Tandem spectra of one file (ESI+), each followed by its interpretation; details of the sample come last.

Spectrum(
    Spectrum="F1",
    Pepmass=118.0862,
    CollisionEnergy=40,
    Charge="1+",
    ms2={55.0546: (0.11, "C4H7+ (CH5NO2 lost)"), 72.0808: (1.00, "C4H10N+ (CH2O2 lost)"), 118.0864: (0.04, "C5H12NO2+ precursor")}
)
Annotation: Composition C5H12NO2+; not identified further. Likely class: Carboxylic acids and derivatives. (p = 1.00). Elutes at 41 s.

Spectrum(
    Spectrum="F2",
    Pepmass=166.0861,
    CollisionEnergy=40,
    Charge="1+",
    ms2={110.0220: 0.08, 118.9991: 0.07, 120.0808: (1.00, "C8H10N+ (CH2O2 lost)"), 124.0868: 0.43, 143.0364: 0.10, 147.9175: 0.08}
)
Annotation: Likely formula C9H11NO2 ([M+H]+, ion C9H12NO2+). (p = 0.96). Elutes at 43 s.
Ranked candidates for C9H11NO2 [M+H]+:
0.15 Phenylalanine, NC(Cc1ccccc1)C(=O)O
0.85 not listed

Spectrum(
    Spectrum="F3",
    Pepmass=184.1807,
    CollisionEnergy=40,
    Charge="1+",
    ms2={58.0654: (0.10, "C3H8N+ (C7H14N2 lost)"), 70.0651: (0.12, "C4H8N+ (C6H14N2 lost)"), 72.0808: (1.00, "C4H10N+ (C6H12N2 lost)"), 84.0807: (0.09, "C5H10N+ (C5H12N2 lost)"), 96.0807: (0.15, "C6H10N+ (C4H12N2 lost)"), 98.0965: (0.06, "C6H12N+ (C4H10N2 lost)"), 113.1073: (0.88, "C6H13N2+ (C4H9N lost)"), 115.1230: 0.03}
)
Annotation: Composition C10H22N3+; not identified further. (p = 1.00). Elutes at 47 s.

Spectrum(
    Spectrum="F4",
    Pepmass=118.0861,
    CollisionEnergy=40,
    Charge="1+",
    ms2={55.0546: (0.10, "C4H7+ (CH5NO2 lost)"), 72.0808: (1.00, "C4H10N+ (CH2O2 lost)"), 118.0862: (0.04, "C5H12NO2+ precursor")}
)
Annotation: Composition C5H12NO2+; not identified further. Likely class: Carboxylic acids and derivatives. (p = 1.00). Elutes at 65 s.

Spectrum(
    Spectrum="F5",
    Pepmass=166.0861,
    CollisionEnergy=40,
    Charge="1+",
    ms2={59.0739: 0.06, 88.9521: 0.06, 120.0808: (1.00, "C8H10N+ (CH2O2 lost)"), 124.0868: 0.27, 141.9787: 0.06, 155.8979: 0.06}
)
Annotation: Likely formula C9H11NO2 ([M+H]+, ion C9H12NO2+). (p = 0.96). Elutes at 67 s.
Ranked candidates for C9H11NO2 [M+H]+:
0.18 Phenylalanine, NC(Cc1ccccc1)C(=O)O
0.82 not listed

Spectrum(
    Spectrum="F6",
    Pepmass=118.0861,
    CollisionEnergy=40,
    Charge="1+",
    ms2={55.0545: (0.11, "C4H7+ (CH5NO2 lost)"), 72.0808: (1.00, "C4H10N+ (CH2O2 lost)"), 118.0860: (0.03, "C5H12NO2+ precursor")}
)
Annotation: Composition C5H12NO2+; not identified further. Likely class: Carboxylic acids and derivatives. (p = 1.00). Elutes at 78 s.

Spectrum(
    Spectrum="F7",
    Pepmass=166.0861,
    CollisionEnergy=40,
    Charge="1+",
    ms2={120.0807: (1.00, "C8H10N+ (CH2O2 lost)"), 124.0872: 0.27, 125.0698: 0.07, 143.0365: 0.08, 152.1435: 0.07}
)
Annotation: Likely formula C9H11NO2 ([M+H]+, ion C9H12NO2+). (p = 0.94). Elutes at 79 s.
Ranked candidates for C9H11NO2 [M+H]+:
0.27 Phenylalanine, NC(Cc1ccccc1)C(=O)O
0.73 not listed

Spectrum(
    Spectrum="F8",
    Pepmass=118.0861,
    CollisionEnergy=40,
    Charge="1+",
    ms2={56.0497: (0.43, "C3H6N+ (C2H6O2 lost)"), 65.9669: 0.18, 74.0601: (1.00, "C3H8NO+ (C2H4O lost)"), 74.0785: 0.42}
)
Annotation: Composition C5H12NO2+; not identified further. (p = 0.99). Elutes at 82 s.

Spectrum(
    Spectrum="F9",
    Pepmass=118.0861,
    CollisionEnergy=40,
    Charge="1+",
    ms2={55.0545: (0.09, "C4H7+ (CH5NO2 lost)"), 72.0808: (1.00, "C4H10N+ (CH2O2 lost)")}
)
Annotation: Composition C5H12NO2+; not identified further. Likely class: Carboxylic acids and derivatives. (p = 1.00). Elutes at 102 s.

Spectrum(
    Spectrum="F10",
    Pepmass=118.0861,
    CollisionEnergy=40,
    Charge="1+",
    ms2={55.0545: (0.08, "C4H7+ (CH5NO2 lost)"), 72.0808: (1.00, "C4H10N+ (CH2O2 lost)"), 118.0863: (0.04, "C5H12NO2+ precursor")}
)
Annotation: Composition C5H12NO2+; not identified further. Likely class: Carboxylic acids and derivatives. (p = 1.00). Elutes at 115 s.

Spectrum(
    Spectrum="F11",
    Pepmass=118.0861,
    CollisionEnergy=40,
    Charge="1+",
    ms2={55.0546: (0.09, "C4H7+ (CH5NO2 lost)"), 72.0808: (1.00, "C4H10N+ (CH2O2 lost)"), 118.0859: (0.04, "C5H12NO2+ precursor")}
)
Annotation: Composition C5H12NO2+; not identified further. Likely class: Carboxylic acids and derivatives. (p = 1.00). Elutes at 127 s.

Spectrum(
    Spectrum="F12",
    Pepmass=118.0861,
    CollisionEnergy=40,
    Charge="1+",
    ms2={55.0546: (0.09, "C4H7+ (CH5NO2 lost)"), 72.0808: (1.00, "C4H10N+ (CH2O2 lost)"), 118.0864: (0.03, "C5H12NO2+ precursor")}
)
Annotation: Composition C5H12NO2+; not identified further. Likely class: Carboxylic acids and derivatives. (p = 1.00). Elutes at 139 s.

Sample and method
Sample origin: Mus musculus
Acquired on: Thermo Q Exactive Orbitrap
Study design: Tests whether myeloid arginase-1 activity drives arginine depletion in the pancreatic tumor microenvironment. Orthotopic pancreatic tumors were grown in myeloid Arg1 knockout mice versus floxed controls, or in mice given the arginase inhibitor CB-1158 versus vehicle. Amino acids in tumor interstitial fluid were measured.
Sample metadata: treatment: vehicle (saline, oral gavage); time: 2 hours after treatment; material: tumor interstitial fluid (pancreatic ductal adenocarcinoma); chromatography: HILIC; XBridge Amide (100 x 4.6mm,3.5um)
Study: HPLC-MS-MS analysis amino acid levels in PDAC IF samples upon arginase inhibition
